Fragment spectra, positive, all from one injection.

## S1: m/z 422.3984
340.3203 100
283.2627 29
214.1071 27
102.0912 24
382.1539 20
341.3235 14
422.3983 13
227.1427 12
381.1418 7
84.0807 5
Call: The ion is C27H52NO2+. Elutes at 472 s.
Fragment ions: 84.0807 = C5H10N+; 102.0912 = C5H12NO+; 283.2627 = C18H35O2+; 340.3203 = C21H42NO2+ loss of C6H10; 422.3983 = C27H52NO2+ (precursor)

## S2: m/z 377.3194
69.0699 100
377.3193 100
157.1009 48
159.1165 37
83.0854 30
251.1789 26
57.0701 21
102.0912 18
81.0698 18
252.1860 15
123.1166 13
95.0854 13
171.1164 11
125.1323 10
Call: The ion is C28H41+. Elutes at 473 s.
Fragment ions: 57.0701 = C4H9+; 69.0699 = C5H9+; 81.0698 = C6H9+; 83.0854 = C6H11+; 95.0854 = C7H11+; 123.1166 = C9H15+; 125.1323 = C9H17+; 157.1009 = C12H13+; 159.1165 = C12H15+; 171.1164 = C13H15+; 251.1789 = C19H23+; 252.1860 = C19H24+•; 377.3193 = C28H41+ (precursor)

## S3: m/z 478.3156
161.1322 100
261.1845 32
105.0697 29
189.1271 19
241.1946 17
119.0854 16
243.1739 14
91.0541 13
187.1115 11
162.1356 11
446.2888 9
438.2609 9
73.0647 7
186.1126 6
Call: The ion is C27H44NO6+. Elutes at 473 s.
Fragment ions: 73.0647 = C4H9O+; 91.0541 = C7H7+; 105.0697 = C8H9+; 119.0854 = C9H11+; 161.1322 = C12H17+; 186.1126 = C9H16NO3+; 187.1115 = C13H15O+; 189.1271 = C13H17O+; 241.1946 = C18H25+; 243.1739 = C17H23O+; 261.1845 = C17H25O2+; 446.2888 = C26H40NO5+ loss of CH4O

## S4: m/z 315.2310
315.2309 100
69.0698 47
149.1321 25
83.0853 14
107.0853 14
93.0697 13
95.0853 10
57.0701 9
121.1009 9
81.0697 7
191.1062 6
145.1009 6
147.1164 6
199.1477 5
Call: The ion is C21H31O2+. Elutes at 475 s.
Fragment ions: 57.0701 = C4H9+; 69.0698 = C5H9+; 81.0697 = C6H9+; 83.0853 = C6H11+; 93.0697 = C7H9+; 95.0853 = C7H11+; 107.0853 = C8H11+; 121.1009 = C9H13+; 145.1009 = C11H13+; 147.1164 = C11H15+; 149.1321 = C11H17+; 191.1062 = C12H15O2+; 199.1477 = C15H19+; 315.2309 = C21H31O2+ (precursor)

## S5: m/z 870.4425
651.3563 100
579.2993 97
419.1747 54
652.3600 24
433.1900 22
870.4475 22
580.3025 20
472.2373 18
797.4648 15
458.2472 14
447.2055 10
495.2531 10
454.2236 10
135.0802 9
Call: Unknown. Elutes at 475 s.

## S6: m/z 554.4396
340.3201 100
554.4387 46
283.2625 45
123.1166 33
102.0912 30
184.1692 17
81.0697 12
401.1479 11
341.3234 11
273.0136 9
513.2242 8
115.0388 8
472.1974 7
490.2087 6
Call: The ion is C32H60NO6+. Elutes at 475 s.
Fragment ions: 81.0697 = C6H9+; 102.0912 = C5H12NO+; 115.0388 = C5H7O3+; 123.1166 = C9H15+; 184.1692 = C11H22NO+; 283.2625 = C18H35O2+; 340.3201 = C21H42NO2+; 554.4387 = C32H60NO6+ (precursor)

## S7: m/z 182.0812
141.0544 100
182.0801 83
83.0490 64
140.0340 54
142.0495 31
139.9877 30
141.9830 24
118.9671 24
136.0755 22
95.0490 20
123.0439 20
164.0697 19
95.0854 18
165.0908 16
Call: The ion is C9H12NO3+. Elutes at 475 s.
Fragment ions: 83.0490 = C5H7O+ loss of C4H5NO2; 95.0490 = C6H7O+ loss of C3H5NO2; 95.0854 = C7H11+ loss of C2HNO3; 123.0439 = C7H7O2+ loss of C2H5NO; 136.0755 = C8H10NO+ loss of CH2O2; 140.0340 = C6H6NO3+ loss of C3H6; 141.0544 = C7H9O3+ loss of C2H3N; 142.0495 = C6H8NO3+ loss of C3H4; 164.0697 = C9H10NO2+ loss of H2O; 182.0801 = C9H12NO3+ (precursor)

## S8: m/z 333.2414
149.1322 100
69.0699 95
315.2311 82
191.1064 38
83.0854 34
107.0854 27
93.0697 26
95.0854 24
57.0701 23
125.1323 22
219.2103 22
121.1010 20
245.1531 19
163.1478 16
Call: The ion is C21H33O3+. Elutes at 476 s.
Fragment ions: 57.0701 = C4H9+; 69.0699 = C5H9+; 83.0854 = C6H11+; 93.0697 = C7H9+; 95.0854 = C7H11+; 107.0854 = C8H11+; 121.1010 = C9H13+; 125.1323 = C9H17+; 149.1322 = C11H17+; 163.1478 = C12H19+; 191.1064 = C12H15O2+; 219.2103 = C16H27+; 245.1531 = C16H21O2+ loss of C5H12O; 315.2311 = C21H31O2+ loss of H2O

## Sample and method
Source: Alternaria
Acquired on: Q Exactive
Sample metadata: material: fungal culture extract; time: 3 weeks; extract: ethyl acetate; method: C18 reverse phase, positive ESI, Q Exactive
Title: Chemical and Genetic Fungal Diversity
Tags: LCMS, ALTERNARIA
